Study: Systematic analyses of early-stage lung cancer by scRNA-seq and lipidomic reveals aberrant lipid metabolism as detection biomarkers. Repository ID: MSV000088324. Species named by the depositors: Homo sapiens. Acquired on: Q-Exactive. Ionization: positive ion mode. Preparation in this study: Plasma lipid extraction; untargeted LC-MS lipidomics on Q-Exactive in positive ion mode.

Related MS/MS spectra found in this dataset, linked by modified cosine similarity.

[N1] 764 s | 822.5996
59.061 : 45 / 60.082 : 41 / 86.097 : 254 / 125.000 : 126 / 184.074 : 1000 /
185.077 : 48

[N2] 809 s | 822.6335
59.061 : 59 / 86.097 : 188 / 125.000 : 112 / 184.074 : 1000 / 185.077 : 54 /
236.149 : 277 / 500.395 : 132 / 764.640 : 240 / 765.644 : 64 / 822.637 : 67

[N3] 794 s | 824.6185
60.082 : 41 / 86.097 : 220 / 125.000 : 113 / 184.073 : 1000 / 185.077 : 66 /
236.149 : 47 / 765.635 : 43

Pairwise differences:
N3 vs N1: delta m/z 2.019, +H2
N3 vs N2: delta m/z 1.985, +O -CH2

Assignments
N3: Ion C47H87NO8P+, likely [M+H]+ of C47H86NO8P; structure open.
N1: Peaks explained: 125.000 C2H6O4P+, 86.097 C5H12N+, 60.082 C3H10N+. Ion formula C47H85NO8P+; adduct and structure open. Likely class: Glycerophospholipids.
N2: Level 3: PC O-40:5 | C48H88NO7P | [M+H]+.
